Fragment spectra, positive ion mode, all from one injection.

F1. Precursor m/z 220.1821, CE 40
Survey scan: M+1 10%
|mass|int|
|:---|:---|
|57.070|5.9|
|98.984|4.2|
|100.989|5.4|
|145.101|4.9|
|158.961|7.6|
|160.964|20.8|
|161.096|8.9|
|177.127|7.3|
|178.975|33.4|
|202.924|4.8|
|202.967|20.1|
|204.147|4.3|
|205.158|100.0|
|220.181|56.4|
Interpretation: No annotation. It comes off at 18.7 min.

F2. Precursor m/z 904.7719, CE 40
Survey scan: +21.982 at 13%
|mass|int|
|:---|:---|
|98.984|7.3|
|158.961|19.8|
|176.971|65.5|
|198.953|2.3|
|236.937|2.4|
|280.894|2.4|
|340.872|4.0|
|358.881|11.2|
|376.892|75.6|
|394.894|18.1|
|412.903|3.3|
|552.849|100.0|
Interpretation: Unknown. It comes off at 18.7 min.

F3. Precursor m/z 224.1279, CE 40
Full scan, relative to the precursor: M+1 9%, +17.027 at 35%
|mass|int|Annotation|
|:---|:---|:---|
|58.065|7.0|C3H8N+ (C9H10O3 lost)|
|60.081|4.0|C3H10N+ (C9H8O3 lost)|
|77.038|2.8|C6H5+ (C6H13NO3 lost)|
|79.054|14.6|C6H7+ (C6H11NO3 lost)|
|91.054|11.3|C7H7+ (C5H11NO3 lost)|
|93.070|49.3|C7H9+ (C5H9NO3 lost)|
|95.049|3.8|C6H7O+ (C6H11NO2 lost)|
|103.054|2.1|C8H7+ (C4H11NO3 lost)|
|119.049|5.4|C8H7O+ (C4H11NO2 lost)|
|121.065|20.7|C8H9O+ (C4H9NO2 lost)|
|149.023|4.4||
|150.027|8.1||
|165.054|34.8|C9H9O3+ (C3H9N lost)|
|224.128|100.0|precursor|
Interpretation: Composition C12H18NO3+; not identified further. It comes off at 18.7 min.
Ranked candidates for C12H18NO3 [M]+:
0.10 tyrosine betaine, C[N+](C)(C)C(Cc1ccc(O)cc1)C(=O)O
0.05 C[N+](C)(C)CC(OC(=O)O)c1ccccc1 (in silico)
0.85 none of these

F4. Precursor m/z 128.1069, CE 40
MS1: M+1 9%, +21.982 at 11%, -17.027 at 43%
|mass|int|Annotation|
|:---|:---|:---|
|57.045|2.6||
|58.065|7.1|C3H8N+ (C4H6O lost)|
|60.044|24.2|C2H6NO+ (C5H8 lost)|
|69.070|22.5|C5H9+ (C2H5NO lost)|
|82.065|5.7|C5H8N+ (C2H6O lost)|
|83.086|2.3|C6H11+ (CH3NO lost)|
|100.076|10.5|C5H10NO+ (C2H4 lost)|
|101.141|2.5||
|128.107|100.0|precursor|
Interpretation: Composition C7H14NO+; not identified further. It comes off at 18.7 min.

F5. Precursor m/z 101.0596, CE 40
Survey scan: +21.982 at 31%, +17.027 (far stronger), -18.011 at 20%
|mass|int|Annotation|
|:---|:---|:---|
|55.054|100.0|C4H7+ (CH2O2 lost)|
|59.049|39.9|C3H7O+ (C2H2O lost)|
|59.060|18.9||
|83.049|62.5|C5H7O+ (H2O lost)|
|101.060|63.8|precursor|
Interpretation: C5H9O2+; most likely C5H8O2 as [M+H]+. No structure assigned. It comes off at 18.7 min.
Ranked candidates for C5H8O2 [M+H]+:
0.27 Gamma-Valerolactone, CC1CCC(=O)O1
0.04 4-ethyloxetan-2-one, CCC1CC(=O)O1
0.04 5-valerolactone, O=C1CCCCO1
0.04 pent-2-enoic acid, CCC=CC(=O)O
0.61 none of these

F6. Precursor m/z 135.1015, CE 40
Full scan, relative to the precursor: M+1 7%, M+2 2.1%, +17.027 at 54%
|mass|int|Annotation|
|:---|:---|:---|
|59.049|27.9|C3H7O+ (C3H8O2 lost)|
|73.065|100.0|C4H9O+ (C2H6O2 lost)|
|95.049|30.1||
|107.049|54.2||
|107.086|22.3||
|110.039|12.4||
Interpretation: C6H15O3+; most likely C6H14O3 as [M+H]+. No structure assigned. It comes off at 18.7 min.

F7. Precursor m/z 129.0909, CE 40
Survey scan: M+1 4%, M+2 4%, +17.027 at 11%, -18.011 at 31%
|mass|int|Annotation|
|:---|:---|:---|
|55.054|52.4|C4H7+ (C3H6O2 lost)|
|57.070|13.9|C4H9+ (C3H4O2 lost)|
|60.044|9.8||
|69.070|90.4|C5H9+ (C2H4O2 lost)|
|71.049|35.2|C4H7O+ (C3H6O lost)|
|73.065|10.7|C4H9O+ (C3H4O lost)|
|83.060|26.7||
|83.085|100.0|C6H11+ (CH2O2 lost)|
|84.044|12.7||
|101.060|17.7|C5H9O2+ (C2H4 lost)|
|111.080|66.3|C7H11O+ (H2O lost)|
|112.076|12.0||
|112.099|17.6||
|129.091|24.2|precursor|
Interpretation: C7H13O2+; most likely C7H12O2 as [M+H]+. No structure assigned. It comes off at 18.7 min.

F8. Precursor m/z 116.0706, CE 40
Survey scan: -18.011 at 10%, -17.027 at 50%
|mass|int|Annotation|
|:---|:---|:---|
|55.055|19.4|C4H7+ (CH3NO2 lost)|
|70.065|44.3|C4H8N+ (CH2O2 lost)|
|70.073|20.3||
|72.081|57.4|C4H10N+ (CO2 lost)|
|74.937|52.2||
|88.076|33.7|C4H10NO+ (CO lost)|
|92.948|21.0||
|98.060|10.5|C5H8NO+ (H2O lost)|
|116.071|100.0|precursor|
Interpretation: Composition C5H10NO2+; not identified further. It comes off at 18.7 min.

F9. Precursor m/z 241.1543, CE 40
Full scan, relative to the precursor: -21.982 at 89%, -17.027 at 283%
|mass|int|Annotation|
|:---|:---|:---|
|71.049|5.6|C4H7O+ (C8H14N2O2 lost)|
|125.107|76.5|C7H13N2+ (C5H8O3 lost)|
|126.091|11.7|C7H12NO+ (C5H9NO2 lost)|
|142.825|5.3||
|159.916|5.2||
|171.113|100.0|C8H15N2O2+ (C4H6O lost)|
|172.097|7.4|C8H14NO3+ (C4H7N lost)|
|235.963|16.1||
|241.155|88.8|precursor|
Interpretation: Composition C12H21N2O3+; not identified further. Likely class: Carboxylic acids and derivatives. It comes off at 18.8 min.

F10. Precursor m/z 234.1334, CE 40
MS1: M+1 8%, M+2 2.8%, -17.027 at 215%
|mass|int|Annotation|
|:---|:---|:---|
|55.055|4.1|C4H7+ (C6H13NO5 lost)|
|83.049|8.7|C5H7O+ (C5H13NO4 lost)|
|101.060|6.2|C5H9O2+ (C5H11NO3 lost)|
|111.044|31.0|C6H7O2+ (C4H13NO3 lost)|
|129.055|6.4|C6H9O3+ (C4H11NO2 lost)|
|144.993|8.7||
|155.070|33.2|C8H11O3+ (C2H9NO2 lost)|
|173.081|41.6|C8H13O4+ (C2H7NO lost)|
|178.123|4.2||
|199.096|4.7|C10H15O4+ (H2O + NH3 lost)|
|217.107|100.0|C10H17O5+ (NH3 lost)|
|232.272|4.4||
Interpretation: Composition C10H20NO5+; not identified further. It comes off at 18.8 min.

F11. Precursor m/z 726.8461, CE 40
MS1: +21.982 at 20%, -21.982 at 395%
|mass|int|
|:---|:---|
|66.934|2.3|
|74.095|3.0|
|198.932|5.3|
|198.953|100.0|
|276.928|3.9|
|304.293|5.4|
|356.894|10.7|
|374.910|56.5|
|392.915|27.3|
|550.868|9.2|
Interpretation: Unknown. It comes off at 18.8 min.

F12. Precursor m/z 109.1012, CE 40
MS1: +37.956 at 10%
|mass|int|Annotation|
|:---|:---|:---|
|51.925|4.4||
|55.054|5.5|C4H7+ (C4H6 lost)|
|66.917|4.1||
|67.054|72.6|C5H7+ (C3H6 lost)|
|79.054|12.6|C6H7+ (C2H6 lost)|
|81.070|32.1|C6H9+ (C2H4 lost)|
|94.041|5.0||
|103.027|3.8||
|107.086|4.4||
|109.101|100.0|precursor|
Interpretation: Composition C8H13+; not identified further. It comes off at 18.8 min.

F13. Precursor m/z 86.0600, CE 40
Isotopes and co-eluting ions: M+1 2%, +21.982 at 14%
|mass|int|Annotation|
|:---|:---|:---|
|68.049|0.9|C4H6N+ (H2O lost)|
|69.033|6.1|C4H5O+ (NH3 lost)|
|71.928|0.8||
|86.060|100.0|precursor|
Interpretation: Composition C4H8NO+; not identified further. It comes off at 18.8 min.
Ranked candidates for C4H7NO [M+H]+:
0.14 crotonoamide, CC=CC(N)=O
0.07 Methacrylamide, C=C(C)C(N)=O
0.05 cyclopropanecarboxamide, NC(=O)C1CC1
0.74 none of these

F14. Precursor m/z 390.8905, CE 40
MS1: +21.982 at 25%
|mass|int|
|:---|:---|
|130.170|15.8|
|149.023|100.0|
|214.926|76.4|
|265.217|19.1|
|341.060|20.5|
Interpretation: Unassigned. It comes off at 18.8 min.

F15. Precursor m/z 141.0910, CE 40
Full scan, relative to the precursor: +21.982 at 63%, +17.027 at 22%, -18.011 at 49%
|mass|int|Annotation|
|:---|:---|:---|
|67.054|17.7|C5H7+ (C3H6O2 lost)|
|71.049|14.4|C4H7O+ (C4H6O lost)|
|81.070|21.2|C6H9+ (C2H4O2 lost)|
|95.085|100.0|C7H11+ (CH2O2 lost)|
|97.065|21.7|C6H9O+ (C2H4O lost)|
|123.080|29.1|C8H11O+ (H2O lost)|
|123.117|17.3||
|141.091|45.1|precursor|
Interpretation: Composition C8H13O2+; not identified further. It comes off at 18.8 min.

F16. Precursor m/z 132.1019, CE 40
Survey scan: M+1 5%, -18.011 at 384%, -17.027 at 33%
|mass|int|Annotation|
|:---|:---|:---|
|70.065|7.3|C4H8N+ (C2H6O2 lost)|
|72.045|0.7||
|84.081|2.1|C5H10N+ (CH4O2 lost)|
|86.096|1.3|C5H12N+ (CH2O2 lost)|
|88.076|5.0|C4H10NO+ (C2H4O lost)|
|90.055|1.9||
|114.091|20.0|C6H12NO+ (H2O lost)|
|132.102|100.0|precursor|
Interpretation: Formula C6H13NO2, ion [M+H]+. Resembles 4-(2-Hydroxyethyl)morpholine (OCCN1CCOCC1) but not peak for peak; possibly an isomer. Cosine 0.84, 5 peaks. It comes off at 18.8 min.

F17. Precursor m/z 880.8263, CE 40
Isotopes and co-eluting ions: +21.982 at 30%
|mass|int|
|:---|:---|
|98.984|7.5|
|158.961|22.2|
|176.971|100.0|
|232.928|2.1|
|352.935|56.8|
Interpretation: Not annotated. It comes off at 18.8 min.

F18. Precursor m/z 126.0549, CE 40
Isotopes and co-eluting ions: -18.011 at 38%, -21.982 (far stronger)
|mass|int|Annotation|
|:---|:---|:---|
|80.049|7.0|C5H6N+ (CH2O2 lost)|
|98.060|4.3|C5H8NO+ (CO lost)|
|108.044|27.3|C6H6NO+ (H2O lost)|
|126.055|100.0|precursor|
Interpretation: C6H8NO2+; most likely C6H7NO2 as [M+H]+. No structure assigned. It comes off at 18.8 min.
Ranked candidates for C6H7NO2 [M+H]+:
0.09 4-Aminocatechol, Nc1ccc(O)c(O)c1
0.03 3-aminobenzene-1,2-diol, Nc1cccc(O)c1O
0.88 none of these

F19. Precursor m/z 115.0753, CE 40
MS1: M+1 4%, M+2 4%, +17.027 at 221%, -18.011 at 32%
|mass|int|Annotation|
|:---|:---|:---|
|55.055|5.9|C4H7+ (C2H4O2 lost)|
|69.070|100.0|C5H9+ (CH2O2 lost)|
|70.065|6.2||
|70.073|10.9||
|73.065|20.5|C4H9O+ (C2H2O lost)|
|80.058|18.4||
|97.065|50.5|C6H9O+ (H2O lost)|
|97.084|15.6||
|98.068|4.8||
Interpretation: C6H11O2+; most likely C6H10O2 as [M+H]+. No structure assigned. Likely class: Lactones. It comes off at 18.8 min.
Ranked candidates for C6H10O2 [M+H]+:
0.26 Caprolactone, O=C1CCCCCO1
0.04 Hexane-2,5-dione, CC(=O)CCC(C)=O
0.04 Gamma-Caprolactone, CCC1CCC(=O)O1
0.04 3,4-hexanedione, CCC(=O)C(=O)CC
0.62 none of these

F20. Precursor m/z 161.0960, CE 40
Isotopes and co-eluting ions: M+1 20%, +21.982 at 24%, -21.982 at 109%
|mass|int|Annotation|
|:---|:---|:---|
|61.902|4.8||
|91.054|5.3|C7H7+ (C4H6O lost)|
|101.060|7.9||
|105.070|11.8|C8H9+ (C3H4O lost)|
|115.054|6.9|C9H7+ (C2H6O lost)|
|117.070|9.1|C9H9+ (C2H4O lost)|
|118.041|4.9||
|119.085|6.5|C9H11+ (C2H2O lost)|
|133.065|58.8|C9H9O+ (C2H4 lost)|
|133.101|10.2|C10H13+ (CO lost)|
|143.085|5.5|C11H11+ (H2O lost)|
|161.096|100.0|precursor|
Interpretation: Composition C11H13O+; not identified further. It comes off at 18.8 min.

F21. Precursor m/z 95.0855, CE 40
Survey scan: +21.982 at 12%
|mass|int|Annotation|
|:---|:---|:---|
|55.054|11.9|C4H7+ (C3H4 lost)|
|67.054|64.2|C5H7+ (C2H4 lost)|
|93.070|6.2||
|95.085|100.0|precursor|
Interpretation: Composition C7H11+; not identified further. It comes off at 18.8 min.

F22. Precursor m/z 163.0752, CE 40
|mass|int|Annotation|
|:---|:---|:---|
|55.054|6.9|C4H7+ (C6H4O2 lost)|
|57.070|10.5||
|89.060|14.7||
|93.070|5.2|C7H9+ (C3H2O2 lost)|
|95.050|7.2|C6H7O+ (C4H4O lost)|
|105.033|100.0|C7H5O+ (C3H6O lost)|
|107.070|6.3||
|107.085|7.3|C8H11+ (C2O2 lost)|
|117.070|13.3|C9H9+ (CH2O2 lost)|
|121.065|4.9|C8H9O+ (C2H2O lost)|
|135.044|8.2|C8H7O2+ (C2H4 lost)|
|135.081|5.1|C9H11O+ (CO lost)|
|145.064|19.1|C10H9O+ (H2O lost)|
|163.075|44.7|precursor|
Interpretation: Composition C10H11O2+; not identified further. It comes off at 18.8 min.
Ranked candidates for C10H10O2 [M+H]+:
0.18 Benzoylacetone, CC(=O)CC(=O)c1ccccc1
0.82 none of these

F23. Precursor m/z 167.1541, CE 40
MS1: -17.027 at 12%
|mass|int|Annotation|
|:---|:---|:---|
|79.054|3.7|C6H7+ (C4H12N2 lost)|
|81.070|4.8|C6H9+ (C4H10N2 lost)|
|93.070|4.5|C7H9+ (C3H10N2 lost)|
|107.085|10.6|C8H11+ (C2H8N2 lost)|
|109.065|3.7||
|121.101|5.9|C9H13+ (CH6N2 lost)|
|122.096|2.5|C8H12N+ (C2H7N lost)|
|124.981|2.5||
|125.097|4.1||
|139.123|5.5|C8H15N2+ (C2H4 lost)|
|149.024|10.4||
|149.097|6.8||
|149.132|5.1||
|167.154|100.0|precursor|
Interpretation: Composition C10H19N2+; not identified further. It comes off at 18.8 min.

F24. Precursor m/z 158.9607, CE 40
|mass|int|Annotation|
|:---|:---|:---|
|51.000|0.8||
|64.979|2.9||
|66.994|0.6||
|76.933|0.7||
|78.994|5.9||
|97.005|3.6||
|98.984|1.4||
|102.055|0.6||
|117.959|1.9||
|131.082|1.5||
|140.950|2.4|CH3O4P2+ (H2O lost)|
|158.961|100.0|precursor|
Interpretation: Composition CH5O5P2+; not identified further. Another ion of the same compound would help confirm this. It comes off at 18.8 min.

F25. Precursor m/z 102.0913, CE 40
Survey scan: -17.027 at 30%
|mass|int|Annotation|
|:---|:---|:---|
|51.965|3.3||
|58.065|7.7|C3H8N+ (C2H4O lost)|
|60.081|4.4|C3H10N+ (C2H2O lost)|
|74.060|20.3|C3H8NO+ (C2H4 lost)|
|74.096|10.8|C4H12N+ (CO lost)|
|97.007|6.7||
|102.091|100.0|precursor|
Interpretation: Composition C5H12NO+; not identified further. It comes off at 18.9 min.

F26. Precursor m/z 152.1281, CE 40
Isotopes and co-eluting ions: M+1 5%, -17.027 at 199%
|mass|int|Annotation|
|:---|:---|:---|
|59.049|100.0|C3H7O+ (C3H11NO2 lost)|
|73.065|71.5|C4H9O+ (C2H9NO2 lost)|
|89.060|23.9|C4H9O2+ (C2H9NO lost)|
|104.999|4.3||
|117.091|15.8|C6H13O2+ (H2O + NH3 lost)|
|135.101|27.8|C6H15O3+ (NH3 lost)|
Interpretation: C6H18NO3+; most likely C6H14O3 as [M+NH4]+. No structure assigned. Likely class: Organooxygen compounds. It comes off at 18.9 min.

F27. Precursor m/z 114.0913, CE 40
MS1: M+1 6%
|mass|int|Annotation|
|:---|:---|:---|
|53.072|4.1||
|55.054|8.5|C4H7+ (C2H5NO lost)|
|57.034|5.1|C3H5O+ (C3H7N lost)|
|67.054|4.6|C5H7+ (CH5NO lost)|
|69.070|100.0|C5H9+ (CH3NO lost)|
|70.073|14.2||
|73.065|19.2|C4H9O+ (C2H3N lost)|
|80.058|24.6||
|97.065|38.3|C6H9O+ (NH3 lost)|
|97.084|12.9||
Interpretation: Composition C6H12NO+; not identified further. It comes off at 18.9 min.

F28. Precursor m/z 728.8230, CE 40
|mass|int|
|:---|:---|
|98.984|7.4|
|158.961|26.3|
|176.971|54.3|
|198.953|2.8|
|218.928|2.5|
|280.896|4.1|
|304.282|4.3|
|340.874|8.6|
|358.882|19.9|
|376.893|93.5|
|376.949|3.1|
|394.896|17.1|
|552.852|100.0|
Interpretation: Unassigned. It comes off at 18.9 min.

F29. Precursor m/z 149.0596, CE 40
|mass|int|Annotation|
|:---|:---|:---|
|65.039|35.5|C5H5+ (C4H4O2 lost)|
|93.034|17.9|C6H5O+ (C3H4O lost)|
|105.034|11.2|C7H5O+ (C2H4O lost)|
|111.044|8.9|C6H7O2+ (C3H2 lost)|
|121.028|100.0|C7H5O2+ (C2H4 lost)|
|121.039|32.0||
|149.059|12.4|precursor|
Interpretation: Composition C9H9O2+; not identified further. It comes off at 18.9 min.
Ranked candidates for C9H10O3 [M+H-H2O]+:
0.20 Ethyl salicylate, CCOC(=O)c1ccccc1O
0.03 2-Ethoxybenzoic acid, CCOc1ccccc1C(=O)O
0.77 none of these

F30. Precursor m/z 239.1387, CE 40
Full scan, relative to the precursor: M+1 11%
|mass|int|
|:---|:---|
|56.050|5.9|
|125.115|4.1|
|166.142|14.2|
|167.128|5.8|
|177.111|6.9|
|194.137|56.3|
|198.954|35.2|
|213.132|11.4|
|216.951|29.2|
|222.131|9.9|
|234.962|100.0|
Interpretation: No annotation. It comes off at 18.9 min.

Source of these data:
Instrument: Thermo Q Exactive HF-X Orbitrap
Study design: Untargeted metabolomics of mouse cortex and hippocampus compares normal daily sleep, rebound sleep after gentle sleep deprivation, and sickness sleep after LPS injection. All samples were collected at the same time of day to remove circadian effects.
Method: data-dependent MS/MS, positive mode
Run type: pooled QC
Run details: chromatography: HILIC; SeQuant ZIC- pHILIC (150 x 2.1mm,5um); material: Brain
Study: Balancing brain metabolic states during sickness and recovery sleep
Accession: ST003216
